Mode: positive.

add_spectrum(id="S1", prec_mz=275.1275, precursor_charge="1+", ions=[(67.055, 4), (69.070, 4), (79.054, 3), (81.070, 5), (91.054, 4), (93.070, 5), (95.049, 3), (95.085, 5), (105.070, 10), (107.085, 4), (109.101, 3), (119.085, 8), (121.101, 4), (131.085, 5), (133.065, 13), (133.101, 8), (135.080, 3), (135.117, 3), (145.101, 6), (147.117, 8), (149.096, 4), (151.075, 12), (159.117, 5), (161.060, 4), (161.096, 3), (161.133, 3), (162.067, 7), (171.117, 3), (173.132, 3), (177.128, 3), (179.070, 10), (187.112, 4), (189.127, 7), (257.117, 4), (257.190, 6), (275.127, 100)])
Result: Best ion formula, uncertain: C16H19O4+. Eluted at 267 s.
Fragment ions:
275.127: C16H19O4+ precursor
257.117: C16H17O3+ loss of H2O
189.127: C13H17O+ loss of C3H2O3
187.112: C13H15O+ loss of C3H4O3
179.070: C10H11O3+ loss of C6H8O
177.128: C12H17O+ loss of C4H2O3
173.132: C13H17+
171.117: C13H15+
162.067: C10H10O2+•
161.133: C12H17+
161.096: C11H13O+
161.060: C10H9O2+
159.117: C12H15+
151.075: C9H11O2+
149.096: C10H13O+
147.117: C11H15+
145.101: C11H13+
135.117: C10H15+
135.080: C9H11O+
133.101: C10H13+
133.065: C9H9O+
131.085: C10H11+
119.085: C9H11+
109.101: C8H13+
107.085: C8H11+
105.070: C8H9+
95.085: C7H11+
95.049: C6H7O+
93.070: C7H9+
91.054: C7H7+
81.070: C6H9+
79.054: C6H7+
69.070: C5H9+
67.055: C5H7+

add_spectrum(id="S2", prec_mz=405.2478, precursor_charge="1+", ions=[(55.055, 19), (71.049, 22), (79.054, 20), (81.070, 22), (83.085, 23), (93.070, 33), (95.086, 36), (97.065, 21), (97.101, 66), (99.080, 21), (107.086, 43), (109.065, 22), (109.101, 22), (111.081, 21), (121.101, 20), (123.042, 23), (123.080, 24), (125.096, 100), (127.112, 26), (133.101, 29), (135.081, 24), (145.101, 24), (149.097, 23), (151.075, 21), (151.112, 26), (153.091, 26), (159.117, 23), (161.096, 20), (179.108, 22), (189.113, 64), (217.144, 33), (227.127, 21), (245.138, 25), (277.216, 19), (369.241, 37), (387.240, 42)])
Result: Likely formula C20H36O8 ([M+H]+, ion C20H37O8+). Eluted at 269 s.
Fragment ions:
277.216: C18H29O2+
245.138: C12H21O5+
227.127: C12H19O4+
217.144: C11H21O4+
189.113: C9H17O4+
179.108: C11H15O2+
161.096: C11H13O+
159.117: C12H15+
153.091: C9H13O2+
151.112: C10H15O+
151.075: C9H11O2+
149.097: C10H13O+
145.101: C11H13+
135.081: C9H11O+
133.101: C10H13+
127.112: C8H15O+
125.096: C8H13O+
123.080: C8H11O+
111.081: C7H11O+
109.101: C8H13+
109.065: C7H9O+
107.086: C8H11+
99.080: C6H11O+
97.101: C7H13+
97.065: C6H9O+
95.086: C7H11+
93.070: C7H9+
83.085: C6H11+
81.070: C6H9+
79.054: C6H7+
71.049: C4H7O+
55.055: C4H7+

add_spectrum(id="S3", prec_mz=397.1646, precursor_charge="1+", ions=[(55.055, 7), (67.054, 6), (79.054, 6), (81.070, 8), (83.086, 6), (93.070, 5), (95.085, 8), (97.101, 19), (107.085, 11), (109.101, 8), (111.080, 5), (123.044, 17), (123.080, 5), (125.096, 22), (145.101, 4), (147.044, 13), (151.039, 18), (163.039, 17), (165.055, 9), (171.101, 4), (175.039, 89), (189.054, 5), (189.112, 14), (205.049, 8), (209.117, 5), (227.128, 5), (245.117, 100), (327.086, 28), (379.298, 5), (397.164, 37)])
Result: Best ion formula, uncertain: C23H25O6+. Eluted at 273 s.
Fragment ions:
397.164: C23H25O6+ precursor
327.086: C18H15O6+ loss of C5H10
245.117: C15H17O3+
227.128: C12H19O4+
209.117: C12H17O3+
205.049: C11H9O4+
189.112: C9H17O4+
189.054: C11H9O3+
175.039: C10H7O3+
171.101: C9H15O3+
165.055: C9H9O3+
163.039: C9H7O3+
151.039: C8H7O3+
147.044: C9H7O2+
145.101: C11H13+
125.096: C8H13O+
123.080: C8H11O+
123.044: C7H7O2+
111.080: C7H11O+
109.101: C8H13+
107.085: C8H11+
97.101: C7H13+
95.085: C7H11+
93.070: C7H9+
83.086: C6H11+
81.070: C6H9+
79.054: C6H7+
67.054: C5H7+
55.055: C4H7+

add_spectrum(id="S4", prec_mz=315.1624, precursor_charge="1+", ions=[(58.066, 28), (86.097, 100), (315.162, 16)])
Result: C19H23ClN2, seen as [M+H]+; assigned to Clomipramine, CN(C)CCCN1c2ccccc2CCc2ccc(Cl)cc21. Eluted at 281 s.
Possible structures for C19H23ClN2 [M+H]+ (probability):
Clomipramine, CN(C)CCCN1c2ccccc2CCc2ccc(Cl)cc21, p=0.96
not listed, p=0.04
Fragment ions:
315.162: C19H24ClN2+ precursor
86.097: C5H12N+ from *CCCN(C)C
58.066: C3H8N+ dimethyliminium

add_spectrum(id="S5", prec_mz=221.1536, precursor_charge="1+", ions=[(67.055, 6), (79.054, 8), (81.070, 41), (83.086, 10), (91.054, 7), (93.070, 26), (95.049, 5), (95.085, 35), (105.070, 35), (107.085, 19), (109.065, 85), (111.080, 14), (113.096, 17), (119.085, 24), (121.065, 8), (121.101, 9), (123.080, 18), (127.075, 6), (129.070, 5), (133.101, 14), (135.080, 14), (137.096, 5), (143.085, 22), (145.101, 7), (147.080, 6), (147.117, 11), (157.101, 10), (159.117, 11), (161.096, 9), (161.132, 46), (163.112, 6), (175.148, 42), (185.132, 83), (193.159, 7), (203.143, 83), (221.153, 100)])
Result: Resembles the [M+H]+ spectrum of Valerenic acid (CC(=CC1CCC(C)C2CCC(C)=C12)C(=O)O, m/z 235.1693); the precursor differs by -CH2. (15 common, 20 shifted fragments) So [M+H]+ of C14H20O2. Likely change: one CH2 fewer (demethylated form or lower homolog). The scaffold is a hypothesis. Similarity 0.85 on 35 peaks. Eluted at 294 s.
Fragment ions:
221.153: C14H21O2+ precursor
203.143: C14H19O+ loss of H2O
185.132: C14H17+ loss of 2 H2O
175.148: C13H19+ loss of CH2O2
161.132: C12H17+ loss of C2H4O2
161.096: C11H13O+ loss of C3H8O
159.117: C12H15+ loss of C2H6O2
157.101: C12H13+ loss of C2H8O2
147.117: C11H15+ loss of C3H6O2
147.080: C10H11O+ loss of C4H10O
145.101: C11H13+ loss of C3H8O2
143.085: C11H11+ loss of C3H10O2
137.096: C9H13O+ loss of C5H8O
135.080: C9H11O+ loss of C5H10O
133.101: C10H13+ loss of C4H8O2
123.080: C8H11O+ loss of C6H10O
121.065: C8H9O+
119.085: C9H11+
111.080: C7H11O+
109.065: C7H9O+
107.085: C8H11+
105.070: C8H9+
95.085: C7H11+
95.049: C6H7O+
93.070: C7H9+
91.054: C7H7+
83.086: C6H11+
81.070: C6H9+
79.054: C6H7+
67.055: C5H7+

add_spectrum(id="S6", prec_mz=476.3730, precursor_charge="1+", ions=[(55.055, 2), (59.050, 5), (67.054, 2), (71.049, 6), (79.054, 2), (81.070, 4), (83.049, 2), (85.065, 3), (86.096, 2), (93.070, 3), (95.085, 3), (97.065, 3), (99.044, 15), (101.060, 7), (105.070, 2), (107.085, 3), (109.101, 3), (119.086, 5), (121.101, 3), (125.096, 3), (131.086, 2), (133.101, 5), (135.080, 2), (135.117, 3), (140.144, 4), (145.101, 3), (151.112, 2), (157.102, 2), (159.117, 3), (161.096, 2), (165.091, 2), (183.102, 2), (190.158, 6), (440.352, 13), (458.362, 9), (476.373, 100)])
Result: Best ion formula, uncertain: C29H50NO4+. Eluted at 298 s.
Fragment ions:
476.373: C29H50NO4+ precursor
458.362: C29H48NO3+ loss of H2O
440.352: C29H46NO2+ loss of 2 H2O
190.158: C13H20N+
183.102: C10H15O3+
165.091: C10H13O2+
161.096: C11H13O+
159.117: C12H15+
157.102: C12H13+
151.112: C10H15O+
145.101: C11H13+
140.144: C9H18N+
135.117: C10H15+
135.080: C9H11O+
133.101: C10H13+
131.086: C10H11+
125.096: C8H13O+
119.086: C9H11+
109.101: C8H13+
107.085: C8H11+
105.070: C8H9+
101.060: C5H9O2+
99.044: C5H7O2+
97.065: C6H9O+
95.085: C7H11+
93.070: C7H9+
86.096: C5H12N+
85.065: C5H9O+
83.049: C5H7O+
81.070: C6H9+
79.054: C6H7+
71.049: C4H7O+
67.054: C5H7+
59.050: C3H7O+
55.055: C4H7+

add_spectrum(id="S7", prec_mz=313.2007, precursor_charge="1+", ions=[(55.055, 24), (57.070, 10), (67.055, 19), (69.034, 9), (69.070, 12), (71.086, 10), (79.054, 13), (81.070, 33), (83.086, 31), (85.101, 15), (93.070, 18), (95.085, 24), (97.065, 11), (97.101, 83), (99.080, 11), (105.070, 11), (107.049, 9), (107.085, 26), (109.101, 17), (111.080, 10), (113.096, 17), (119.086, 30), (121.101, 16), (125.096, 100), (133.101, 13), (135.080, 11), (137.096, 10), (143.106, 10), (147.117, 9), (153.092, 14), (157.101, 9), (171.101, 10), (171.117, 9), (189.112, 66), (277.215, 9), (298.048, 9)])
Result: Best ion formula, uncertain: C17H29O5+. Eluted at 304 s.
Fragment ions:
189.112: C9H17O4+
171.117: C13H15+
171.101: C9H15O3+
157.101: C12H13+
153.092: C9H13O2+
147.117: C11H15+
143.106: C8H15O2+
137.096: C9H13O+
135.080: C9H11O+
133.101: C10H13+
125.096: C8H13O+
119.086: C9H11+
113.096: C7H13O+
111.080: C7H11O+
109.101: C8H13+
107.085: C8H11+
107.049: C7H7O+
105.070: C8H9+
99.080: C6H11O+
97.101: C7H13+
97.065: C6H9O+
95.085: C7H11+
93.070: C7H9+
85.101: C6H13+
83.086: C6H11+
81.070: C6H9+
79.054: C6H7+
71.086: C5H11+
69.070: C5H9+
69.034: C4H5O+
67.055: C5H7+
57.070: C4H9+
55.055: C4H7+

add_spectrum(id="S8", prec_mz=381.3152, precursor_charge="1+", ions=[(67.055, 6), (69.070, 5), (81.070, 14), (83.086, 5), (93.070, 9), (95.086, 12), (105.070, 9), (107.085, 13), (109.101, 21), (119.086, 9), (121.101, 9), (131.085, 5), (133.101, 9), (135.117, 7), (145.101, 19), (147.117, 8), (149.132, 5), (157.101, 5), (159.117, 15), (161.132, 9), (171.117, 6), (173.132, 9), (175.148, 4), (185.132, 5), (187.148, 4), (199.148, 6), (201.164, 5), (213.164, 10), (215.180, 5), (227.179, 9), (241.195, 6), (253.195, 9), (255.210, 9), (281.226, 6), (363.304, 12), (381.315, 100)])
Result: Level 3: related to the [M+H-H2O]+ ion of 7alpha-Hydroxycholesterol, CC(C)CCCC(C)C1CCC2C3C(O)C=C4CC(O)CCC4(C)C3CCC12C, with -H4 (-4.0313 Da). (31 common, 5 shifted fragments) Ion formula C27H41O+. The formula is firmer than the structure. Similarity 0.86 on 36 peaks. Eluted at 305 s.
Fragment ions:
381.315: C27H41O+ precursor
363.304: C27H39+ loss of H2O
255.210: C19H27+
241.195: C18H25+
227.179: C17H23+
215.180: C16H23+
213.164: C16H21+
201.164: C15H21+
199.148: C15H19+
187.148: C14H19+
185.132: C14H17+
175.148: C13H19+
173.132: C13H17+
171.117: C13H15+
161.132: C12H17+
159.117: C12H15+
157.101: C12H13+
149.132: C11H17+
147.117: C11H15+
145.101: C11H13+
135.117: C10H15+
133.101: C10H13+
131.085: C10H11+
119.086: C9H11+
109.101: C8H13+
107.085: C8H11+
105.070: C8H9+
95.086: C7H11+
93.070: C7H9+
83.086: C6H11+
81.070: C6H9+
69.070: C5H9+
67.055: C5H7+

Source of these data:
Source given for the study: environmental samples
Instrument: Q Exactive
Preparation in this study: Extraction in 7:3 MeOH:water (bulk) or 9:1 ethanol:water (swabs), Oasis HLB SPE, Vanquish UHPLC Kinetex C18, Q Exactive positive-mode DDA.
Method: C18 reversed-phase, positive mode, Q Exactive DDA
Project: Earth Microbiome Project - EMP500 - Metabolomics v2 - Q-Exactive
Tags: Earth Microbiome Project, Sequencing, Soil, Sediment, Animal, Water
